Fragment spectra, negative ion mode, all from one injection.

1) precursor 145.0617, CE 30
[41.999,100] = CNO-; [56.996,16]; [58.030,5] = C2H4NO- (loss of C3H5NO2); [60.993,19]; [61.021,3]; [67.030,2] = C3H3N2- (loss of C2H6O3); [74.025,8] = C2H4NO2- (loss of C3H5NO); [82.028,3]; [84.045,5] = C4H6NO- (loss of CH3NO2); [127.051,7] = C5H7N2O2- (loss of H2O)
Call: [M-H]- of C5H10N2O3. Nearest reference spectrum Glutamine, C(=O)(O)C(N)CCC(=N)O; the fit is partial, so an isomer is as likely. Observed at 366 s.

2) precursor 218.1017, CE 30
[59.014,100] = C2H3O2-; [60.019,4]
Call: The ion is C9H16NO5-. Confidence 0.98. Observed at 248 s.

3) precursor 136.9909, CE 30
[63.963,24]; [78.987,8] = CH3O2S- (loss of C2H2O2); [79.957,42]; [80.965,100] = HO3S- (loss of C3H4O); [95.950,17]
Call: The ion is C3H5O4S-. Confidence 0.99. Observed at 230 s.

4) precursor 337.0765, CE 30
[68.999,3]; [71.014,6] = C3H3O2-; [73.032,3]; [75.011,2]; [85.030,5] = C4H5O2-; [99.008,5] = C4H3O3-; [101.024,3]; [111.007,3]; [113.025,15] = C5H5O3-; [113.995,8]; [115.003,2]; [127.003,4] = C5H3O4-; [129.020,4] = C5H5O4-; [139.004,2]; [157.014,12] = C6H5O5-; [169.015,5] = C7H5O5-; [174.016,90]; [277.056,94] = C10H13O9- (loss of C2H4O2); [337.077,100] = C12H17O11- (precursor)
Call: The ion is C12H17O11-. Likely class: Fatty Acyls. Confidence 1.00. Observed at 348 s.

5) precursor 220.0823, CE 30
[59.013,100] = C2H3O2-; [59.019,30]; [85.031,27] = C4H5O2-; [89.024,9] = C3H5O3-; [132.062,44]
Call: Ion C8H14NO6-, likely [M-H]- of C8H15NO6; structure open. Confidence 0.94. Observed at 265 s.
Ranked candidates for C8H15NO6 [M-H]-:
  N-Acetyl-D-Mannosamine, CC(=O)NC(C=O)C(O)C(O)C(O)CO (0.14)
  something else (0.86)

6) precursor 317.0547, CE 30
[71.015,1]; [78.986,1]; [80.965,11] = HO3S-; [94.981,2] = CH3O3S-; [97.028,1]; [101.026,1]; [122.975,1]; [125.026,1]; [127.044,1]; [134.975,1] = C3H3O4S-; [148.993,3]; [152.986,3] = C3H5O5S-; [164.986,8] = C4H5O5S-; [206.997,2] = C6H7O6S-; [225.008,26] = C6H9O7S- (loss of C3H8O3); [317.056,100] = C9H17O10S- (precursor)
Call: Ion C9H17O10S-, likely [M-H]- of C9H18O10S; structure open. Confidence 0.99. Observed at 349 s.
Ranked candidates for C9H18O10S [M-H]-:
  O=S(=O)(O)CC1OC(OCC(O)CO)C(O)C(O)C1O (0.44)
  O=S(=O)(O)CC1OC(OC(CO)CO)C(O)C(O)C1O (0.19)
  something else (0.37)

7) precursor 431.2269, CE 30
[59.012,5]; [87.059,16]; [114.055,68] = C5H8NO2-; [129.105,5]; [174.058,28]; [187.112,47] = C13H15O-; [228.100,100] = C9H14N3O4-
Call: Ion C22H31N4O5-, likely [M-H]- of C22H32N4O5; structure open. Confidence 0.91. Observed at 250 s.
Ranked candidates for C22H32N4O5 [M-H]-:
  CC(N)C(=O)NC(C(=O)NC(Cc1ccccc1)C(=O)N1CCCC1C(=O)O)C(C)C (in silico) (0.08)
  CC(N)C(=O)NC(Cc1ccccc1)C(=O)NC(C(=O)N1CCCC1C(=O)O)C(C)C (in silico) (0.08)
  something else (0.84)

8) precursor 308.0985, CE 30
[43.020,3]; [58.031,5] = C2H4NO-; [59.014,22] = C2H3O2-; [75.009,6] = C2H3O3-; [83.015,5]; [87.008,16] = C3H3O3-; [89.024,5] = C3H5O3-; [100.039,100] = C4H6NO2-; [101.024,6] = C4H5O3-; [105.019,4] = C3H5O4-; [112.040,39] = C5H6NO2-; [119.034,11] = C4H7O4-; [126.055,3]; [128.035,20] = C5H6NO3-; [130.049,4]; [142.049,8]; [154.054,6]; [202.075,12]; [236.079,16]; [266.090,4]; [278.087,50] = C10H16NO8- (loss of CH2O); [308.099,31] = C11H18NO9- (precursor)
Call: Ion C11H18NO9-, likely [M-H]- of C11H19NO9; structure open. Likely class: Organooxygen compounds. Confidence 0.99. Observed at 343 s.
Ranked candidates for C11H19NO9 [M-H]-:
  CC(=O)NC1C(OC(CO)C(=O)O)OC(CO)C(O)C1O (in silico) (0.15)
  CC(=O)N(C(CO)C(=O)O)C1OC(CO)C(O)C(O)C1O (0.04)
  something else (0.81)

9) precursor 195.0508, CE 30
[57.034,10] = C3H5O-; [59.015,49]; [71.014,43] = C3H3O2-; [75.009,100] = C2H3O3-; [87.009,6] = C3H3O3-
Call: Tentative: Gluconic acid (C6H12O7, [M-H]-), O=C(O)C(O)C(O)C(O)C(O)CO, or a close isomer. Observed at 342 s.

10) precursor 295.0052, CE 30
[59.014,7] = C2H3O2-; [64.952,26] = HS2-; [70.030,69] = C3H4NO-; [82.973,21]; [102.004,45]; [114.019,90] = C4H4NO3-; [120.010,21]; [148.005,20]; [188.941,100]
Call: Ion C8H11N2O6S2-, likely [M-H]- of C8H12N2O6S2; structure open. Confidence 0.95. Observed at 352 s.
Ranked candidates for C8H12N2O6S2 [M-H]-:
  O=CNC(CSSCC(NC=O)C(=O)O)C(=O)O (0.48)
  O=CNC(CSSCC(C=O)NC(=O)O)C(=O)O (0.12)
  NC(CSSCC(C(=O)O)N(C=O)C=O)C(=O)O (0.06)
  something else (0.34)

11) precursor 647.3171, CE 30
[152.994,1]; [241.009,1]; [315.041,1] = C16H12O5P-; [331.267,3]; [467.258,3] = C25H40O6P-; [645.256,1]; [647.321,100] = C31H52O12P- (precursor)
Call: Lipid: LPI 22:4 (C31H53O12P, [M-H]-). The chain is known only by its carbons and double bonds. Observed at 231 s.

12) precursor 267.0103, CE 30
[64.953,23] = HS2-; [70.030,62] = C3H4NO-; [74.007,100] = C2H4NS-; [86.029,33]; [101.997,20]; [102.969,13] = C3H3S2-; [120.008,7]; [168.014,50]; [182.916,17]
Call: Ion C7H11N2O5S2-, likely [M-H]- of C7H12N2O5S2; structure open. Confidence 0.91. Observed at 375 s.
Ranked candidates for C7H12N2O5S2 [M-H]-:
  NC(CSSCC(NC=O)C(=O)O)C(=O)O (in silico) (0.14)
  NC(CSSCC(N)(C=O)C(=O)O)C(=O)O (0.05)
  NC(CSSC(C=O)C(N)C(=O)O)C(=O)O (0.04)
  something else (0.77)

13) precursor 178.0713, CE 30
[58.007,9]; [59.015,17] = C2H3O2-; [60.017,2]; [60.993,100] = CHO3-; [61.018,10]
Call: The ion is C6H12NO5-. Confidence 0.99. Observed at 264 s.

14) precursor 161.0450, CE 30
[41.005,23]; [43.020,7] = C2H3O-; [44.998,5] = CHO2-; [57.035,100] = C3H5O-; [59.015,26] = C2H3O2-; [69.034,17] = C4H5O- (loss of C2H4O4); [71.014,3]; [73.031,11]; [81.038,21]; [97.029,29] = C5H5O2- (loss of CH2O2 + H2O)
Call: Ion C6H9O5-, likely [M-H]- of C6H10O5; structure open. Confidence 0.89. Observed at 267 s.
Ranked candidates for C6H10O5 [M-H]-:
  5,6-dihydroxy-2-oxohexanoic acid, O=C(O)C(=O)CCC(O)CO (0.07)
  1,6-anhydro-b-glucose, OC1C2COC(O2)C(O)C1O (0.04)
  3-hydroxy-5-(hydroxymethyl)oxolane-3-carboxylic acid, O=C(O)C1(O)COC(CO)C1 (0.03)
  something else (0.86)

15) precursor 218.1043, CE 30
[59.014,100] = C2H3O2-; [60.018,7]; [157.981,3]
Call: The ion is C9H16NO5-. Confidence 0.98. Observed at 248 s.

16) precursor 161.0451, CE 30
[57.036,100] = C3H5O-; [59.013,46] = C2H3O2-; [71.015,30] = C3H3O2- (loss of C3H6O3); [133.039,69]
Call: Ion C6H9O5-, likely [M-H]- of C6H10O5; structure open. Confidence 0.98. Observed at 260 s.
Ranked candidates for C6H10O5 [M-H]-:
  Meglutol, CC(O)(CC(=O)O)CC(=O)O (0.37)
  5,5-dihydroxy-2-(hydroxymethyl)oxan-4-one, O=C1CC(CO)OCC1(O)O (0.09)
  4-hydroxy-5-(hydroxymethyl)oxolane-2-carboxylic acid, O=C(O)C1CC(O)C(CO)O1 (0.06)
  something else (0.48)

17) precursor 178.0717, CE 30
[58.008,8]; [59.014,27] = C2H3O2-; [60.018,5]; [60.994,100] = CHO3-; [61.019,21]
Call: The ion is C6H12NO5-. Confidence 0.99. Observed at 260 s.

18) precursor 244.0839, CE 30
[41.004,3]; [69.035,7] = C4H5O-; [71.014,11] = C3H3O2-; [73.029,4]; [93.036,4]; [98.060,5] = C5H8NO-; [99.008,7]; [100.077,5] = C5H10NO-; [110.061,12] = C6H8NO-; [120.046,5] = C7H6NO-; [121.029,8] = C7H5O2-; [122.038,17] = C7H6O2-•; [122.061,5] = C7H8NO-; [123.045,13] = C7H7O2-; [127.064,12]; [138.056,4]; [142.088,3]; [143.057,6]; [150.056,100] = C8H8NO2- (loss of C2H6O4); [154.050,7] = C7H8NO3- (loss of C3H6O3); [167.058,78] = C8H9NO3-•; [185.069,9]
Call: Ion C10H14NO6-, likely [M-H]- of C10H15NO6; structure open. Confidence 0.97. Observed at 318 s.
Ranked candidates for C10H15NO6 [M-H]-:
  COC1CC2C(=O)NC(CO)(C(=O)O)C2(C)O1 (0.07)
  Mycosporine glycine, COC1=C(NCC(=O)O)CC(O)(CO)CC1=O (0.06)
  something else (0.87)

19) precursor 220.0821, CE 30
[59.014,100] = C2H3O2-; [60.016,15]; [61.989,90]; [66.010,19] = C4H2O-•; [71.015,7]; [146.023,5]; [149.056,10]; [149.067,14]; [159.029,5] = C6H7O5- (loss of C2H7NO); [159.980,5]; [160.036,20]; [175.037,5]; [176.037,5]; [205.119,8]
Call: The ion is C8H14NO6-. Confidence 0.95. Observed at 241 s.

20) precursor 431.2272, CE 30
[59.017,18]; [87.060,7]; [114.056,100] = C5H8NO2-; [186.125,18] = C8H16N3O2-; [228.105,73]; [316.170,81]; [387.234,21]; [431.233,33] = C22H31N4O5- (precursor)
Call: Ion C22H31N4O5-, likely [M-H]- of C22H32N4O5; structure open. Confidence 0.98. Observed at 248 s.
Ranked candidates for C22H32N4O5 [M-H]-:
  CC(N)C(=O)NC(C(=O)NC(Cc1ccccc1)C(=O)N1CCCC1C(=O)O)C(C)C (in silico) (0.08)
  CC(N)C(=O)NC(Cc1ccccc1)C(=O)NC(C(=O)N1CCCC1C(=O)O)C(C)C (in silico) (0.08)
  something else (0.84)

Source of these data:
Organism listed for the study: Galaxea fascicularis, Clavularia inflata
Mass spectrometer: ABI Sciex 6600 TripleTOF
This injection: time: 72 h; treatment: heat stress (33 °C); material: whole coral holobiont; method: HILIC, negative mode; chromatography: HILIC; ACQUITY UPLC BEH Amide (100 x 2.1mm,1.7um)
Study: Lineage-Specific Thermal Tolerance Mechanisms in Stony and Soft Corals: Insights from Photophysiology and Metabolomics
